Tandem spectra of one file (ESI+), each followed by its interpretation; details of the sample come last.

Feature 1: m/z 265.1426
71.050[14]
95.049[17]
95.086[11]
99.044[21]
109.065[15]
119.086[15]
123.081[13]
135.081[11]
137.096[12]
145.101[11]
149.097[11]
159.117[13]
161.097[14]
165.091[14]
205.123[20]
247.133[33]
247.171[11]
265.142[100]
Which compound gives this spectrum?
Composition C15H21O4+; not identified further. Confidence 1.00. It comes off at 2.5 min.
Fragment ions: 71.050 C4H7O+ loss of C11H14O3 | 95.049 C6H7O+ loss of C9H14O3 | 95.086 C7H11+ loss of C8H10O4 | 99.044 C5H7O2+ loss of C10H14O2 | 109.065 C7H9O+ loss of C8H12O3 | 119.086 C9H11+ loss of C6H10O4 | 135.081 C9H11O+ loss of C6H10O3 | 137.096 C9H13O+ loss of C6H8O3 | 145.101 C11H13+ loss of C4H8O4 | 149.097 C10H13O+ loss of C5H8O3 | 159.117 C12H15+ loss of C3H6O4 | 161.097 C11H13O+ loss of C4H8O3 | 165.091 C10H13O2+ loss of C5H8O2 | 205.123 C13H17O2+ loss of C2H4O2 | 247.133 C15H19O3+ loss of H2O | 265.142 C15H21O4+ precursor

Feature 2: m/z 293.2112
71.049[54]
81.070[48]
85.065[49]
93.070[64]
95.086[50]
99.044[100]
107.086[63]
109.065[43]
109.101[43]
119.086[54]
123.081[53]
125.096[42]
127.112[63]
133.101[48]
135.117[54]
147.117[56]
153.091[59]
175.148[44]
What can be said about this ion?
Composition C18H29O3+; not identified further. Confidence 1.00. It comes off at 2.4 min.
Fragment ions: 71.049 C4H7O+ | 81.070 C6H9+ | 85.065 C5H9O+ | 93.070 C7H9+ | 95.086 C7H11+ loss of C11H18O3 | 99.044 C5H7O2+ loss of C13H22O | 107.086 C8H11+ loss of C10H18O3 | 109.065 C7H9O+ loss of C11H20O2 | 109.101 C8H13+ loss of C10H16O3 | 119.086 C9H11+ loss of C9H18O3 | 127.112 C8H15O+ loss of C10H14O2 | 133.101 C10H13+ loss of C8H16O3 | 135.117 C10H15+ loss of C8H14O3 | 147.117 C11H15+ loss of C7H14O3 | 153.091 C9H13O2+ loss of C9H16O | 175.148 C13H19+ loss of C5H10O3

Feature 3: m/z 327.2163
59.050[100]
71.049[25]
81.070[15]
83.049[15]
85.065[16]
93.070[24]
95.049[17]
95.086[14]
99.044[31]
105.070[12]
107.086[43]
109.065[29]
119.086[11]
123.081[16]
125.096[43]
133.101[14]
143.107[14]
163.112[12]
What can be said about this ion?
Composition C18H31O5+; not identified further. Confidence 0.96. It comes off at 2.4 min.
Fragment ions: 59.050 C3H7O+ | 71.049 C4H7O+ | 81.070 C6H9+ | 83.049 C5H7O+ | 85.065 C5H9O+ | 93.070 C7H9+ | 95.049 C6H7O+ | 95.086 C7H11+ | 99.044 C5H7O2+ | 105.070 C8H9+ | 107.086 C8H11+ | 109.065 C7H9O+ | 119.086 C9H11+ | 133.101 C10H13+ loss of C8H18O5 | 143.107 C8H15O2+ loss of C10H16O3 | 163.112 C11H15O+ loss of C7H16O4

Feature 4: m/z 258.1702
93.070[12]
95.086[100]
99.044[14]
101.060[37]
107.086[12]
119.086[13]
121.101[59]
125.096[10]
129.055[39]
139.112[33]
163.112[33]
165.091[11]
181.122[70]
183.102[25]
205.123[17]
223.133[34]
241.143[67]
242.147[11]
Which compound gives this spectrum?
Composition C13H24NO4+; not identified further. Confidence 1.00. It comes off at 2.4 min.
Fragment ions: 93.070 C7H9+ loss of C6H15NO4 | 95.086 C7H11+ loss of C6H13NO4 | 99.044 C5H7O2+ loss of C8H17NO2 | 101.060 C5H9O2+ loss of C8H15NO2 | 107.086 C8H11+ loss of C5H13NO4 | 119.086 C9H11+ loss of C4H13NO4 | 129.055 C6H9O3+ loss of C7H15NO | 139.112 C9H15O+ loss of C4H9NO3 | 163.112 C11H15O+ loss of C2H9NO3 | 165.091 C10H13O2+ loss of C3H11NO2 | 181.122 C11H17O2+ loss of C2H7NO2 | 183.102 C10H15O3+ loss of C3H9NO | 205.123 C13H17O2+ loss of 2 H2O + NH3 | 223.133 C13H19O3+ loss of H2O + NH3 | 241.143 C13H21O4+ loss of NH3

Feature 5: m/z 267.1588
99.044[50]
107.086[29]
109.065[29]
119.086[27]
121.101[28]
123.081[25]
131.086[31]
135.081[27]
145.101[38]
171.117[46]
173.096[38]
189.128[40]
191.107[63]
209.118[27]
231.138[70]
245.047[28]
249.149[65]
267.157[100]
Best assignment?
Not annotated. It comes off at 2.4 min.

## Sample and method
Source: Homo sapiens
Acquired on: Q Exactive
Study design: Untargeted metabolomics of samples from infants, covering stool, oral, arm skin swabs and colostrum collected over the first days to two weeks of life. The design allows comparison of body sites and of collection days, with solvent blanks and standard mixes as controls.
Time: day 3
Method: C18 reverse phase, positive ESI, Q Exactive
Material: arm skin swab
Extract: ethanol-water (9:1)
Tags: SEED, untargeted metabolomics, fecal
Repository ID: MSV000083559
